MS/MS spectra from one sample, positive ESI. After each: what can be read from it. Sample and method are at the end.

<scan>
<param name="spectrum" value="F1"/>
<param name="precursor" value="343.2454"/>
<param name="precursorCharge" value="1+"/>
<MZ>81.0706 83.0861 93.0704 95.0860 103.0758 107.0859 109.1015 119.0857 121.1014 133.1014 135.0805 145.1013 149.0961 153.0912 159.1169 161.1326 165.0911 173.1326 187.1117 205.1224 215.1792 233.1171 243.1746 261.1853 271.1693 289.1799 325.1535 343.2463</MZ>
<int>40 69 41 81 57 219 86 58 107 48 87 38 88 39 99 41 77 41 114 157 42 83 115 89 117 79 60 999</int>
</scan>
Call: C17H36NaO5+; most likely C17H36O5 as [M+Na]+. No structure assigned. Another ion of the same compound would help confirm this. (p = 0.92). Retention time: 10.0 min.
Peak assignments: 343.2463 = C17H36NaO5+ precursor; 215.1792 = C16H23+; 173.1326 = C13H17+; 161.1326 = C12H17+; 159.1169 = C12H15+; 153.0912 = C9H13O2+; 149.0961 = C10H13O+; 145.1013 = C11H13+; 135.0805 = C9H11O+; 133.1014 = C10H13+; 121.1014 = C9H13+; 119.0857 = C9H11+; 109.1015 = C8H13+; 107.0859 = C8H11+; 103.0758 = C5H11O2+; 95.0860 = C7H11+; 93.0704 = C7H9+; 83.0861 = C6H11+; 81.0706 = C6H9+

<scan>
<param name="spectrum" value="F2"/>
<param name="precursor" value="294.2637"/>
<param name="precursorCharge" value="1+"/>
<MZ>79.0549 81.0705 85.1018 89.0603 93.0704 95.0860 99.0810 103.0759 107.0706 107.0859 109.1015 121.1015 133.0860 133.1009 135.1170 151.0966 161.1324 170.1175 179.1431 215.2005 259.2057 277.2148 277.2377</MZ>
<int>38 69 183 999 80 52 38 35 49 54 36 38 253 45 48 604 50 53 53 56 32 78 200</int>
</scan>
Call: C15H36NO4+; most likely C15H32O4 as [M+NH4]+. No structure assigned. (p = 0.95). Retention time: 9.9 min.
Ranked candidates for C15H32O4 [M+NH4]+: 2-[2-(2-nonoxyethoxy)ethoxy]ethanol, CCCCCCCCCOCCOCCOCCO: 45%; 2-[2-[2-(7-methyloctoxy)ethoxy]ethoxy]ethanol, CC(C)CCCCCCOCCOCCOCCO: 4%; none of these: 51%
Peak assignments: 277.2377 = C15H33O4+ (loss of NH3); 215.2005 = C13H27O2+ (loss of C2H9NO2); 161.1324 = C12H17+; 151.0966 = C6H15O4+; 135.1170 = C10H15+; 133.1009 = C10H13+; 107.0859 = C8H11+; 107.0706 = C4H11O3+; 95.0860 = C7H11+; 93.0704 = C7H9+; 85.1018 = C6H13+; 81.0705 = C6H9+

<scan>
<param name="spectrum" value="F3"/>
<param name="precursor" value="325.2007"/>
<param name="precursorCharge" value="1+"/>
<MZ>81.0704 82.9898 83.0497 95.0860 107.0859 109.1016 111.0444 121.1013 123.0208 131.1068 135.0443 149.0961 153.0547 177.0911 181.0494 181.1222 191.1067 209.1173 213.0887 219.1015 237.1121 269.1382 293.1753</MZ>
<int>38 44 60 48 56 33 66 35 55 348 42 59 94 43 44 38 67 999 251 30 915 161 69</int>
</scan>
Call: C18H29O5+; most likely C18H28O5 as [M+H]+. No structure assigned. (p = 0.90). Retention time: 10.0 min.
Peak assignments: 293.1753 = C17H25O4+ (loss of CH4O); 269.1382 = C14H21O5+ (loss of C4H8); 237.1121 = C13H17O4+ (loss of C5H12O); 209.1173 = C12H17O3+; 191.1067 = C12H15O2+; 181.0494 = C9H9O4+; 177.0911 = C11H13O2+; 153.0547 = C8H9O3+; 149.0961 = C10H13O+; 135.0443 = C8H7O2+; 131.1068 = C7H15O2+; 111.0444 = C6H7O2+; 107.0859 = C8H11+; 95.0860 = C7H11+; 83.0497 = C5H7O+

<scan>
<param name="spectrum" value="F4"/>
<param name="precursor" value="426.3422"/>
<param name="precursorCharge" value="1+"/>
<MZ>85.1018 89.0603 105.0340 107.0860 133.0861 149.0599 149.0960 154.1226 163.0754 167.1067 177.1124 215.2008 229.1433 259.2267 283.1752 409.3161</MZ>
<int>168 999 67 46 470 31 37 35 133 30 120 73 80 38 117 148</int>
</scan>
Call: C21H48NO7+; most likely C21H44O7 as [M+NH4]+. No structure assigned. (p = 0.97). Retention time: 9.9 min.
Ranked candidates for C21H44O7 [M+NH4]+: CCCCCCCCCOCCOCCOCCOCCOCCOCCO: 49%; none of these: 51%
Peak assignments: 409.3161 = C21H45O7+ (loss of NH3); 283.1752 = C12H27O7+; 229.1433 = C12H21O4+; 215.2008 = C13H27O2+; 177.1124 = C8H17O4+; 163.0754 = C10H11O2+; 133.0861 = C6H13O3+; 107.0860 = C8H11+; 105.0340 = C7H5O+; 89.0603 = C4H9O2+; 85.1018 = C6H13+

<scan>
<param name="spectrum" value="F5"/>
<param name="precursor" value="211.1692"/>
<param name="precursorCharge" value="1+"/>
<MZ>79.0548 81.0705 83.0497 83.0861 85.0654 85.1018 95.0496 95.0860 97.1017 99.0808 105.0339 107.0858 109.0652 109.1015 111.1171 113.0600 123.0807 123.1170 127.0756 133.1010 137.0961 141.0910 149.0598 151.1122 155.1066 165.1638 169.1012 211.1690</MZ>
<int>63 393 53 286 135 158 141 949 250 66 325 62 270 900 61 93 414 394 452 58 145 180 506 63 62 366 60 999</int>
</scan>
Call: C13H23O2+; most likely C13H22O2 as [M+H]+. No structure assigned. (p = 0.98). Retention time: 10.0 min.
Peak assignments: 211.1690 = C13H23O2+ precursor; 165.1638 = C12H21+ (loss of CH2O2); 155.1066 = C9H15O2+ (loss of C4H8); 151.1122 = C10H15O+ (loss of C3H8O); 141.0910 = C8H13O2+ (loss of C5H10); 137.0961 = C9H13O+ (loss of C4H10O); 133.1010 = C10H13+ (loss of C3H10O2); 127.0756 = C7H11O2+ (loss of C6H12); 123.1170 = C9H15+ (loss of C4H8O2); 123.0807 = C8H11O+ (loss of C5H12O); 113.0600 = C6H9O2+ (loss of C7H14); 111.1171 = C8H15+; 109.1015 = C8H13+; 109.0652 = C7H9O+; 107.0858 = C8H11+; 99.0808 = C6H11O+; 97.1017 = C7H13+; 95.0860 = C7H11+; 95.0496 = C6H7O+; 85.1018 = C6H13+; 85.0654 = C5H9O+; 83.0861 = C6H11+; 83.0497 = C5H7O+; 81.0705 = C6H9+; 79.0548 = C6H7+

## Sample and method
Source given for the study: environmental samples
Mass spectrometer: Q Exactive
Preparation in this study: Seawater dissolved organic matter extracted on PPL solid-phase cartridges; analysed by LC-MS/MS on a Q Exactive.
Extract: PPL solid phase extraction
Material: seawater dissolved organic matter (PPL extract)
Setting: coastal survey (SMART)
Title: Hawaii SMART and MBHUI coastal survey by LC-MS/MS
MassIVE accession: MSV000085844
